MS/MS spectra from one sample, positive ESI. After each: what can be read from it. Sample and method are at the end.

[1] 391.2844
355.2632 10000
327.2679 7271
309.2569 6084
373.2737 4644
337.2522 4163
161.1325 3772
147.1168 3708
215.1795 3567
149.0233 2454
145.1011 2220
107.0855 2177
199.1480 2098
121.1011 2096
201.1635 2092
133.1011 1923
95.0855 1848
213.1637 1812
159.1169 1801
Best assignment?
12-Ketolithocholic acid, C24H38O4, [M+H]+, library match (level 2). SMILES CC(CCC(=O)O)C1CCC2C3CCC4CC(O)CCC4(C)C3CC(=O)C12C. Class: Lipids and lipid-like molecules / Steroids and steroid derivatives. RT 5.2 min.
Annotated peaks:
- m/z 95.0855 C7H11+
- m/z 107.0855 C8H11+
- m/z 121.1011 C9H13+
- m/z 145.1011 C11H13+
- m/z 147.1168 C11H15+
- m/z 159.1169 C12H15+
- m/z 161.1325 C12H17+
- m/z 199.1480 C15H19+
- m/z 201.1635 C15H21+
- m/z 213.1637 C16H21+
- m/z 215.1795 C16H23+
- m/z 309.2569 C23H33+
- m/z 327.2679 C23H35O+
- m/z 337.2522 C24H33O+
- m/z 355.2632 C24H35O2+
- m/z 373.2737 C24H37O3+

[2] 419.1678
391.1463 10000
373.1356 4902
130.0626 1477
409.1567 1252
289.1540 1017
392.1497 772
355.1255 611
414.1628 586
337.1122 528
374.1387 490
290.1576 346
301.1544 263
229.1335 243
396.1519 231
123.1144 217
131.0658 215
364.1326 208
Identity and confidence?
No annotation. RT 5.2 min.

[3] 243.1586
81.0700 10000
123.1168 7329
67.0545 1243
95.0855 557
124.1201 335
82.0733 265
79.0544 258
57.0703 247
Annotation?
Likely formula C13H22O4 ([M+H]+, ion C13H23O4+). RT 5.2 min.
Annotated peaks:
- m/z 67.0545 C5H7+
- m/z 81.0700 C6H9+
- m/z 95.0855 C7H11+
- m/z 123.1168 C9H15+

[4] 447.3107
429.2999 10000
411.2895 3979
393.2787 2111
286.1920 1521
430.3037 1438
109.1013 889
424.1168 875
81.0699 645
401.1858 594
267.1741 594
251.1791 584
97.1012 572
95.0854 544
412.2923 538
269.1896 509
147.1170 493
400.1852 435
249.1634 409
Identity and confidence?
The ion is C27H43O5+. RT 5.2 min.
Annotated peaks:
- m/z 81.0699 C6H9+
- m/z 95.0854 C7H11+
- m/z 97.1012 C7H13+
- m/z 109.1013 C8H13+
- m/z 147.1170 C11H15+
- m/z 269.1896 C19H25O+
- m/z 286.1920 C19H26O2+•
- m/z 393.2787 C27H37O2+
- m/z 411.2895 C27H39O3+
- m/z 429.2999 C27H41O4+

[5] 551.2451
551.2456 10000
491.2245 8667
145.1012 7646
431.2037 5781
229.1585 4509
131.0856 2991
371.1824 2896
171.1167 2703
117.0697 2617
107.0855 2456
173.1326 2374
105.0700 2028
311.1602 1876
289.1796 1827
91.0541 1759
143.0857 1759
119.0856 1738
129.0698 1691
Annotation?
Likely formula C26H40O11 ([M+Na]+, ion C26H40NaO11+). RT 5.3 min.
Annotated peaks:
- m/z 91.0541 C7H7+
- m/z 105.0700 C8H9+
- m/z 107.0855 C8H11+
- m/z 117.0697 C9H9+
- m/z 119.0856 C9H11+
- m/z 129.0698 C10H9+
- m/z 131.0856 C10H11+
- m/z 143.0857 C11H11+
- m/z 145.1012 C11H13+
- m/z 171.1167 C13H15+
- m/z 173.1326 C13H17+
- m/z 229.1585 C16H21O+
- m/z 289.1796 C18H25O3+
- m/z 371.1824 C20H28NaO5+
- m/z 431.2037 C22H32NaO7+
- m/z 491.2245 C24H36NaO9+
- m/z 551.2456 precursor

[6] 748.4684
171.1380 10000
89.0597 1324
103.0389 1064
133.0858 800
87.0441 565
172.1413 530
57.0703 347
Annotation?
Likely formula C34H66O16 ([M+NH4]+, ion C34H70NO16+). Class: Carboxylic acids and derivatives. RT 5.3 min.
Annotated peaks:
- m/z 87.0441 C4H7O2+
- m/z 89.0597 C4H9O2+
- m/z 103.0389 C4H7O3+
- m/z 171.1380 C10H19O2+
Chance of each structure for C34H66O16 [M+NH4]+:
- CCCCCCCC(=O)OCCOCCOCCOCCOCCOCCOCCOCCOCCOCCOCCOCCOCC(=O)O: 46%
- something else: 54%

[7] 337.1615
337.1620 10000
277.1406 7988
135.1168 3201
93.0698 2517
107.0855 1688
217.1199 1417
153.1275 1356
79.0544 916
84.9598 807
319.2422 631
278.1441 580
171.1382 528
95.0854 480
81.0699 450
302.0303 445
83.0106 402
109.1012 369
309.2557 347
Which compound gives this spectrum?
Likely formula C16H26O6 ([M+Na]+, ion C16H26NaO6+). RT 5.4 min.
Annotated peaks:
- m/z 79.0544 C6H7+
- m/z 81.0699 C6H9+
- m/z 83.0106 C2H4NaO2+
- m/z 93.0698 C7H9+
- m/z 95.0854 C7H11+
- m/z 107.0855 C8H11+
- m/z 109.1012 C8H13+
- m/z 135.1168 C10H15+
- m/z 153.1275 C10H17O+
- m/z 171.1382 C10H19O2+
- m/z 217.1199 C12H18NaO2+
- m/z 277.1406 C14H22NaO4+
- m/z 337.1620 precursor
Chance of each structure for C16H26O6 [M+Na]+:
- CC(=O)OCC(C)C1CC(OC(C)=O)C(C)C1COC(C)=O: 7%
- CC(=O)OCC1(C)CCCC(OC(C)=O)C1(C)COC(C)=O: 5%
- CC(=O)OCC(OC(C)=O)C(C)(C)C(C=C(C)C)OC(C)=O: 3%
- CC(=O)OCC=C(C)CCC(OC(C)=O)C(C)(C)OC(C)=O (in silico): 3%
- something else: 82%

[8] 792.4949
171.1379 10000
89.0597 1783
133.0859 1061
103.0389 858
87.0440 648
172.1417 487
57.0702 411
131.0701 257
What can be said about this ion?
Likely formula C36H70O17 ([M+NH4]+, ion C36H74NO17+). Class: Carboxylic acids and derivatives. RT 5.4 min.
Annotated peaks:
- m/z 57.0702 C4H9+
- m/z 87.0440 C4H7O2+
- m/z 89.0597 C4H9O2+
- m/z 103.0389 C4H7O3+
- m/z 171.1379 C10H19O2+

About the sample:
Species: Homo sapiens
Acquired on: Q Exactive
Study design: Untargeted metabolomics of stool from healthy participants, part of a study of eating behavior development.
Material: stool
Clinical group: healthy
Extract: ethanol-water (9:1)
Method: C18 RP-UHPLC, Q Exactive, positive mode
Project: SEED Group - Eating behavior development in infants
